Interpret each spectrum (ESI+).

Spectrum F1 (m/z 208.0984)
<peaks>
[103.0536, 1.00] "C8H7+"
[120.0804, 0.89] "C8H10N+ phenylalanine immonium"
[77.0385, 0.31] "C6H5+ phenyl"
[93.0694, 0.15] "C7H9+"
[43.0169, 0.13] "C2H3O+"
[91.0535, 0.13] "C7H7+ benzyl/tropylium"
[79.0536, 0.11] "C6H7+"
</peaks>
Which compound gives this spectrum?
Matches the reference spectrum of N-acetylphenylalanine. Formula C11H13NO3, ion [M+H]+, structure CC(=O)NC(Cc1ccccc1)C(=O)O. RT = 3.3 min

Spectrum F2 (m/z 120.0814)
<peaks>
[51.0222, 1.00] "C4H3+ (loss of C4H7N)"
[77.0385, 0.75] "C6H5+ (loss of C2H5N)"
[65.0380, 0.34] "C5H5+ (loss of C3H5N)"
[91.0544, 0.10] "C7H7+ (loss of CH3N)"
[53.0378, 0.06] "C4H5+ (loss of C4H5N)"
[87.9018, 0.05]
[118.0652, 0.05]
[42.0336, 0.03]
[51.0440, 0.03]
</peaks>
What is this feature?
Composition C8H10N+; not identified further. Possibly formed in the source. RT = 3.3 min

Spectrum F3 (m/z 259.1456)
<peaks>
[196.1114, 1.00] "C14H14N+ (loss of CH5NO2)"
[186.1267, 0.65] "C13H16N+ (loss of C2H3NO2)"
[242.1175, 0.40] "C15H16NO2+ (loss of NH3)"
[144.0800, 0.37] "C10H10N+"
[182.0975, 0.35]
[168.0805, 0.30] "C12H10N+ (loss of C3H9NO2)"
[224.1060, 0.12] "C15H14NO+ (loss of H2O + NH3)"
[167.0731, 0.11] "C12H9N+•"
[86.0960, 0.09] "C5H12N+"
[130.0648, 0.09] "C9H8N+"
[183.1024, 0.08]
[194.0967, 0.08] "C14H12N+ (loss of CH7NO2)"
[188.0708, 0.08] "C11H10NO2+ (loss of C4H9N)"
[169.0889, 0.07]
[174.0548, 0.07] "C10H8NO2+ (loss of C5H11N)"
[120.0805, 0.07] "C8H10N+"
[171.0246, 0.06]
[170.0936, 0.06]
[213.0741, 0.06]
[175.0735, 0.06]
[146.0593, 0.05] "C9H8NO+"
[117.0696, 0.05] "C9H9+"
[44.0497, 0.05] "C2H6N+"
[74.0237, 0.05] "C2H4NO2+"
[213.1409, 0.04]
[184.1118, 0.04] "C13H14N+ (loss of C2H5NO2)"
[97.0654, 0.04]
[132.0421, 0.04]
</peaks>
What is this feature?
C15H19N2O2+; most likely C15H18N2O2 as [M+H]+. No structure assigned. RT = 3.3 min.
Ranked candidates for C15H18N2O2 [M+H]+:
- CCCC1NC(C(=O)O)Cc2c1[nH]c1ccccc21: 0.29
- CCC1(C)NC(C(=O)O)Cc2c1[nH]c1ccccc21: 0.09
- CC(C)C1NC(C(=O)O)Cc2c1[nH]c1ccccc21: 0.05
- other: 0.57

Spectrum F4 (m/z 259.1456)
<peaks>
[144.0808, 1.00] "C10H10N+"
[168.0804, 0.59] "C12H10N+ (loss of C3H9NO2)"
[167.0731, 0.51] "C12H9N+•"
[130.0658, 0.37] "C9H8N+"
[154.0651, 0.28] "C11H8N+"
[129.0694, 0.19] "C10H9+"
[156.0807, 0.19] "C11H10N+"
[143.0724, 0.16] "C10H9N+•"
[74.0237, 0.14] "C2H4NO2+"
[42.0325, 0.13]
[182.0978, 0.12]
[181.0894, 0.12]
[55.0535, 0.10] "C4H7+"
[157.0905, 0.09]
[118.0654, 0.08] "C8H8N+"
[43.0531, 0.08] "C3H7+"
[46.0281, 0.08] "CH4NO+"
[68.0477, 0.07]
[115.0538, 0.07] "C9H7+"
[116.0619, 0.06]
[72.0803, 0.05] "C4H10N+"
[169.0892, 0.05]
[143.0841, 0.05] "C11H11+"
[117.0547, 0.05]
[212.0706, 0.05]
[127.0524, 0.05]
[110.0211, 0.04]
[86.0960, 0.04] "C5H12N+"
</peaks>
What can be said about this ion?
C15H19N2O2+; most likely C15H18N2O2 as [M+H]+. No structure assigned. RT = 3.3 min.
Ranked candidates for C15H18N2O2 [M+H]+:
- CCCC1NC(C(=O)O)Cc2c1[nH]c1ccccc21: 0.15
- CC(C)C1NC(C(=O)O)Cc2c1[nH]c1ccccc21: 0.07
- CCC1NC(C(=O)OC)Cc2c1[nH]c1ccccc21: 0.04
- other: 0.74

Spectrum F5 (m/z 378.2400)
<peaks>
[86.0963, 1.00] "C5H12N+"
[185.1649, 0.79] "C10H21N2O+"
[72.0801, 0.37] "C4H10N+"
[120.0806, 0.18] "C8H10N+"
[265.1548, 0.10] "C14H21N2O3+"
[233.1655, 0.09] "C14H21N2O+"
[166.0855, 0.09] "C9H12NO2+"
[213.1599, 0.06] "C11H21N2O2+"
</peaks>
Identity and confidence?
C20H32N3O4+; most likely C20H31N3O4 as [M+H]+. No structure assigned. Likely class: Polypeptides. RT = 3.3 min.
Ranked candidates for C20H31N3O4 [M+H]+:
- Ile-Val-Phe, CCC(C)C(N)C(=O)NC(C(=O)NC(Cc1ccccc1)C(=O)O)C(C)C: 0.44
- Leu-Val-Phe, CC(C)CC(N)C(=O)NC(C(=O)NC(Cc1ccccc1)C(=O)O)C(C)C: 0.04
- Val-Ile-Phe, CCC(C)C(NC(=O)C(N)C(C)C)C(=O)NC(Cc1ccccc1)C(=O)O: 0.03
- other: 0.49

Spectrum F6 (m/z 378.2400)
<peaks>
[86.0961, 1.00] "C5H12N+"
[72.0801, 0.49] "C4H10N+"
[120.0805, 0.38] "C8H10N+"
[70.0653, 0.07] "C4H8N+"
[55.0539, 0.06] "C4H7+"
[69.0691, 0.04] "C5H9+"
[44.0486, 0.03]
</peaks>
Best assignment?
C20H32N3O4+; most likely C20H31N3O4 as [M+H]+. No structure assigned. Likely class: Polypeptides. RT = 3.3 min.
Ranked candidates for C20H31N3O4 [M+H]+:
- Ile-Val-Phe, CCC(C)C(N)C(=O)NC(C(=O)NC(Cc1ccccc1)C(=O)O)C(C)C: 0.25
- other: 0.75

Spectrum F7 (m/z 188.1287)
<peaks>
[43.0532, 1.00] "C3H7+"
[44.0492, 0.68] "C2H6N+"
[57.0326, 0.31] "C3H5O+"
[115.0517, 0.19]
[41.0384, 0.13] "C3H5+"
[56.9645, 0.13]
[91.0548, 0.10] "C7H7+ (loss of C2H11NO3)"
[117.9949, 0.07]
[68.9994, 0.07]
[117.0548, 0.06]
[147.9951, 0.04]
[118.0641, 0.04]
[104.0439, 0.04]
</peaks>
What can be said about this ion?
C9H18NO3+; most likely C9H17NO3 as [M+H]+. No structure assigned. RT = 3.4 min

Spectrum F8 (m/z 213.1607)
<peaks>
[72.0796, 1.00] "C4H10N+"
[55.0535, 0.77] "C4H7+"
[70.0644, 0.38] "C4H8N+"
[43.0535, 0.32] "C3H7+"
[122.9479, 0.23]
[83.0482, 0.19] "C5H7O+"
[140.0494, 0.17]
[44.0493, 0.17] "C2H6N+"
[84.9585, 0.15]
[98.0960, 0.13] "C6H12N+"
[41.0371, 0.12]
[123.0139, 0.09]
[113.0349, 0.09] "C4H5N2O2+"
[108.0106, 0.09]
[170.0209, 0.08]
[81.0696, 0.08] "C6H9+"
[71.9296, 0.07]
[86.0939, 0.06]
[184.1963, 0.06]
[120.9944, 0.05]
[61.9983, 0.04]
[82.0631, 0.03]
</peaks>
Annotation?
Composition C11H21N2O2+; not identified further. RT = 3.4 min

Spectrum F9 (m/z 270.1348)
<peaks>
[139.0391, 1.00] "C7H7O3+"
[111.0433, 0.44] "C6H7O2+"
[86.0961, 0.33] "C5H12N+"
[224.1290, 0.28] "C12H18NO3+ (loss of CH2O2)"
[132.1017, 0.10] "C6H14NO2+"
[157.1343, 0.08]
[74.9747, 0.07]
[190.9947, 0.06]
[56.9646, 0.06]
[252.1219, 0.06] "C13H18NO4+ (loss of H2O)"
[226.0484, 0.05]
[240.1239, 0.04] "C12H18NO4+ (loss of CH2O)"
[133.1034, 0.04]
[70.0639, 0.03]
[178.1230, 0.03]
[83.0115, 0.03]
</peaks>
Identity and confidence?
C13H20NO5+; most likely C13H19NO5 as [M+H]+. No structure assigned. RT = 3.4 min

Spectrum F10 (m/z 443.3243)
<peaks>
[231.1699, 1.00] "C11H23N2O3+"
[443.3221, 0.49] "C22H43N4O5+ precursor"
[213.1595, 0.48] "C11H21N2O2+"
[312.2282, 0.31] "C16H30N3O3+"
[185.1646, 0.25] "C10H21N2O+"
[72.0798, 0.10] "C4H10N+"
[86.0966, 0.06] "C5H12N+"
[267.2072, 0.04] "C15H27N2O2+"
[425.3128, 0.03]
</peaks>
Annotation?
C22H43N4O5+; most likely C22H42N4O5 as [M+H]+. No structure assigned. RT = 3.4 min.
Ranked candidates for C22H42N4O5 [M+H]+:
- CC(C)CC(NC(=O)C(NC(=O)C(CC(C)C)NC(=O)C(N)C(C)C)C(C)C)C(=O)O: 0.11
- other: 0.89

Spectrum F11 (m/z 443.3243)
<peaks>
[72.0801, 1.00] "C4H10N+"
[86.0962, 0.89] "C5H12N+"
[185.1651, 0.22] "C10H21N2O+"
[132.0997, 0.04]
[55.0535, 0.03]
</peaks>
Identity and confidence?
C22H43N4O5+; most likely C22H42N4O5 as [M+H]+. No structure assigned. Likely class: Polypeptides. RT = 3.4 min.
Ranked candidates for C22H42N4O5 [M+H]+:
- CC(C)CC(NC(=O)C(NC(=O)C(CC(C)C)NC(=O)C(N)C(C)C)C(C)C)C(=O)O: 0.11
- other: 0.89

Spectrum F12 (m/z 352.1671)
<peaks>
[188.0695, 1.00] "C11H10NO2+"
[120.0804, 0.94] "C8H10N+"
[205.0972, 0.15] "C11H13N2O2+"
[91.0541, 0.08]
[315.0836, 0.07]
[87.0550, 0.06]
[161.0615, 0.06]
[244.1100, 0.06]
[206.0241, 0.05]
[290.1181, 0.05]
[192.1010, 0.05]
[175.0854, 0.05] "C10H11N2O+"
[139.0857, 0.05]
[335.1248, 0.04]
[132.0798, 0.04]
[146.0609, 0.03]
[165.1006, 0.03]
[314.1284, 0.03]
</peaks>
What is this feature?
[M+H]+ of C20H21N3O3. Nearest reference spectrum H-phe-trp-oh, NC(Cc1ccccc1)C(=O)NC(Cc1c[nH]c2ccccc12)C(=O)O; the fit is partial, so an isomer is as likely. RT = 3.4 min

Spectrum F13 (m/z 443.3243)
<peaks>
[231.1704, 1.00] "C11H23N2O3+"
[213.1596, 0.64] "C11H21N2O2+"
[443.3228, 0.62] "C22H43N4O5+ precursor"
[312.2286, 0.44]
[185.1655, 0.23] "C10H21N2O+"
[86.0963, 0.10] "C5H12N+"
[315.1872, 0.05]
[132.1025, 0.04] "C6H14NO2+"
[72.0802, 0.04]
[425.3092, 0.03]
</peaks>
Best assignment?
C22H43N4O5+; most likely C22H42N4O5 as [M+H]+. No structure assigned. RT = 3.4 min.
Ranked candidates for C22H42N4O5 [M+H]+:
- CC(C)CC(NC(=O)C(NC(=O)C(CC(C)C)NC(=O)C(N)C(C)C)C(C)C)C(=O)O: 0.11
- other: 0.89

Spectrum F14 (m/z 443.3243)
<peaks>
[72.0802, 1.00] "C4H10N+"
[86.0963, 0.80] "C5H12N+"
[185.1656, 0.21] "C10H21N2O+"
[55.0534, 0.07] "C4H7+"
[259.1454, 0.03]
[41.0382, 0.03]
[69.0689, 0.03]
</peaks>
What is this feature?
C22H43N4O5+; most likely C22H42N4O5 as [M+H]+. No structure assigned. RT = 3.4 min.
Ranked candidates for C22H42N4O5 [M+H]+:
- CC(C)CC(NC(=O)C(NC(=O)C(CC(C)C)NC(=O)C(N)C(C)C)C(C)C)C(=O)O: 0.11
- other: 0.89

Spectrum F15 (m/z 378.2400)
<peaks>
[72.0800, 1.00] "C4H10N+"
[86.0963, 0.84] "C5H12N+"
[120.0804, 0.29] "C8H10N+"
[70.0655, 0.10] "C4H8N+"
[55.0537, 0.10] "C4H7+"
[84.0786, 0.05]
[168.0038, 0.04]
[81.0689, 0.04] "C6H9+"
[219.0188, 0.04]
[88.0380, 0.04]
[124.9884, 0.03]
[60.0444, 0.03]
[41.0383, 0.03]
[237.0553, 0.03]
[121.0832, 0.03]
</peaks>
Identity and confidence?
C20H32N3O4+; most likely C20H31N3O4 as [M+H]+. No structure assigned. RT = 3.5 min.
Ranked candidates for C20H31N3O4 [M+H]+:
- Ile-Val-Phe, CCC(C)C(N)C(=O)NC(C(=O)NC(Cc1ccccc1)C(=O)O)C(C)C: 0.25
- other: 0.75

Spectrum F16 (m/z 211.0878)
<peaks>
[116.0490, 1.00] "C8H6N+ (loss of C5H5NO)"
[89.0382, 0.70] "C7H5+"
[144.0446, 0.47] "C9H6NO+ (loss of C4H5N)"
[92.0488, 0.19] "C6H6N+"
[77.0384, 0.15] "C6H5+"
[154.0646, 0.11] "C11H8N+ (loss of C2H3NO)"
[156.0802, 0.11] "C11H10N+ (loss of C2HNO)"
[129.0693, 0.11] "C10H9+ (loss of C3H2N2O)"
[211.0862, 0.10] "C13H11N2O+ precursor"
[183.0685, 0.09]
[167.0732, 0.07]
[184.0754, 0.06] "C12H10NO+ (loss of HCN)"
[65.0384, 0.06] "C5H5+"
[128.0611, 0.05]
[169.0757, 0.03]
[155.0717, 0.03]
</peaks>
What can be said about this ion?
C13H11N2O+; most likely C13H10N2O as [M+H]+. No structure assigned. Likely class: Quinolines and derivatives. RT = 3.5 min.
Ranked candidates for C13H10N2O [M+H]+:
- Penicinoline E, O=c1cc(-c2ccc[nH]2)[nH]c2ccccc12: 0.41
- O=c1c(-c2ccc[nH]2)c[nH]c2ccccc12 (in silico): 0.04
- other: 0.55

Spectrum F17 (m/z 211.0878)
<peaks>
[116.0490, 1.00] "C8H6N+ (loss of C5H5NO)"
[89.0382, 0.87] "C7H5+"
[144.0445, 0.47] "C9H6NO+ (loss of C4H5N)"
[77.0384, 0.26] "C6H5+"
[92.0488, 0.26] "C6H6N+"
[154.0647, 0.15] "C11H8N+ (loss of C2H3NO)"
[156.0802, 0.12] "C11H10N+ (loss of C2HNO)"
[183.0685, 0.12] "C12H9NO+•"
[211.0866, 0.11] "C13H11N2O+ precursor"
[65.0383, 0.10] "C5H5+"
[128.0611, 0.08]
[167.0733, 0.07]
[94.0285, 0.06] "C5H4NO+"
[120.0440, 0.05] "C7H6NO+ (loss of C6H5N)"
[101.0382, 0.05] "C8H5+"
[129.0702, 0.04] "C10H9+ (loss of C3H2N2O)"
[182.0837, 0.04]
[155.0731, 0.03]
[130.0643, 0.03]
</peaks>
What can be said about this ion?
C13H11N2O+; most likely C13H10N2O as [M+H]+. No structure assigned. RT = 3.5 min.
Ranked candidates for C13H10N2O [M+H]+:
- Penicinoline E, O=c1cc(-c2ccc[nH]2)[nH]c2ccccc12: 0.41
- O=c1c(-c2ccc[nH]2)c[nH]c2ccccc12 (in silico): 0.04
- other: 0.55

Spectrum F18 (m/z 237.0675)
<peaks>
[154.0650, 1.00] "C11H8N+ (loss of C3HNO2)"
[127.0537, 0.57] "C10H7+"
[181.0759, 0.39] "C12H9N2+ (loss of C2O2)"
[182.0604, 0.38] "C12H8NO+ (loss of C2HNO)"
[77.0385, 0.33] "C6H5+"
[191.0606, 0.27] "C13H7N2+ (loss of CH2O2)"
[237.0658, 0.22] "C14H9N2O2+ precursor"
[164.0494, 0.17]
[169.0759, 0.15]
[128.0492, 0.15] "C9H6N+"
[78.0337, 0.11] "C5H4N+"
[105.0444, 0.09] "C6H5N2+"
[209.0712, 0.08] "C13H9N2O+ (loss of CO)"
[89.0383, 0.08] "C7H5+"
[94.0285, 0.07] "C5H4NO+"
[179.0606, 0.07] "C12H7N2+ (loss of C2H2O2)"
[153.0573, 0.06]
[208.0631, 0.06]
[180.0682, 0.06]
[192.0675, 0.05]
[51.0220, 0.04] "C4H3+"
[140.0491, 0.04] "C10H6N+ (loss of C4H3NO2)"
[90.0336, 0.04] "C6H4N+"
[155.0603, 0.03]
[144.0444, 0.03]
[114.0342, 0.03]
</peaks>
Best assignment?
Composition C14H9N2O2+; not identified further. RT = 3.5 min

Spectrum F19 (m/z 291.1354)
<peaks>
[188.0702, 1.00] "C11H10NO2+"
[159.0913, 0.48] "C10H11N2+"
[146.0596, 0.33] "C9H8NO+"
[130.0650, 0.16] "C9H8N+"
[43.0171, 0.10] "C2H3O+"
[132.0802, 0.07] "C9H10N+"
[245.1284, 0.07] "C14H17N2O2+ (loss of CH2O2)"
[185.0718, 0.05]
[144.0810, 0.04] "C10H10N+"
[170.0596, 0.04] "C11H8NO+"
[45.0324, 0.04]
[227.1167, 0.03]
</peaks>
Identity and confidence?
C15H19N2O4+; most likely C15H18N2O4 as [M+H]+. No structure assigned. RT = 3.5 min.
Ranked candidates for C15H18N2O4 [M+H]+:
- 3-hydroxybutyroyl tryptophan, CC(O)CC(=O)NC(Cc1c[nH]c2ccccc12)C(=O)O (in silico): 0.17
- other: 0.83

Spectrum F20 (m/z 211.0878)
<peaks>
[116.0498, 1.00] "C8H6N+ (loss of C5H5NO)"
[89.0383, 0.57] "C7H5+"
[144.0444, 0.46] "C9H6NO+ (loss of C4H5N)"
[92.0490, 0.21] "C6H6N+"
[77.0384, 0.19] "C6H5+"
[154.0653, 0.18] "C11H8N+ (loss of C2H3NO)"
[128.0595, 0.11]
[156.0798, 0.10] "C11H10N+ (loss of C2HNO)"
[65.0377, 0.10] "C5H5+"
[78.0339, 0.09] "C5H4N+"
[70.0642, 0.08]
[184.0764, 0.08] "C12H10NO+ (loss of HCN)"
[167.0730, 0.07]
[211.0882, 0.06] "C13H11N2O+ precursor"
[183.0675, 0.06]
[80.0493, 0.05] "C5H6N+"
[91.0528, 0.05] "C7H7+"
[67.0419, 0.04]
[155.0740, 0.04]
[129.0701, 0.04]
[140.0492, 0.04]
[43.0532, 0.03]
[56.0478, 0.03]
</peaks>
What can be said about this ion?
Composition C13H11N2O+; not identified further. Likely class: Quinolines and derivatives. RT = 3.5 min

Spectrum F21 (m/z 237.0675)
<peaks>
[154.0650, 1.00] "C11H8N+ (loss of C3HNO2)"
[127.0538, 0.53] "C10H7+"
[181.0762, 0.39] "C12H9N2+ (loss of C2O2)"
[182.0603, 0.34] "C12H8NO+ (loss of C2HNO)"
[77.0384, 0.27] "C6H5+"
[191.0606, 0.24] "C13H7N2+ (loss of CH2O2)"
[237.0660, 0.19] "C14H9N2O2+ precursor"
[164.0495, 0.16]
[169.0759, 0.16]
[128.0490, 0.15] "C9H6N+"
[105.0443, 0.11] "C6H5N2+"
[78.0337, 0.10] "C5H4N+"
[209.0715, 0.10] "C13H9N2O+ (loss of CO)"
[89.0384, 0.07] "C7H5+"
[208.0632, 0.07]
[94.0284, 0.06] "C5H4NO+"
[179.0606, 0.06] "C12H7N2+ (loss of C2H2O2)"
[192.0676, 0.06]
[153.0576, 0.06]
[180.0682, 0.06]
[90.0336, 0.04]
[140.0493, 0.03]
[51.0221, 0.03]
</peaks>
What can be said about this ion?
Composition C14H9N2O2+; not identified further. RT = 3.6 min

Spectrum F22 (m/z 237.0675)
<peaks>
[154.0649, 1.00] "C11H8N+ (loss of C3HNO2)"
[127.0534, 0.41] "C10H7+"
[181.0761, 0.37] "C12H9N2+ (loss of C2O2)"
[182.0605, 0.36] "C12H8NO+ (loss of C2HNO)"
[77.0384, 0.28] "C6H5+"
[191.0606, 0.23] "C13H7N2+ (loss of CH2O2)"
[237.0661, 0.23] "C14H9N2O2+ precursor"
[169.0760, 0.16]
[164.0495, 0.16]
[128.0490, 0.14] "C9H6N+"
[78.0337, 0.11] "C5H4N+"
[105.0443, 0.10] "C6H5N2+"
[89.0383, 0.10] "C7H5+"
[209.0712, 0.08] "C13H9N2O+ (loss of CO)"
[208.0636, 0.07]
[94.0284, 0.06] "C5H4NO+"
[179.0606, 0.06] "C12H7N2+ (loss of C2H2O2)"
[153.0576, 0.06]
[51.0222, 0.06] "C4H3+"
[180.0679, 0.06]
[192.0677, 0.05]
[140.0494, 0.05] "C10H6N+ (loss of C4H3NO2)"
</peaks>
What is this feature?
Composition C14H9N2O2+; not identified further. RT = 3.6 min

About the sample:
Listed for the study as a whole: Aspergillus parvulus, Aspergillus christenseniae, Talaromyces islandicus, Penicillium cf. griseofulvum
MS platform: 6545 Q-TOF LC/MS
Dataset: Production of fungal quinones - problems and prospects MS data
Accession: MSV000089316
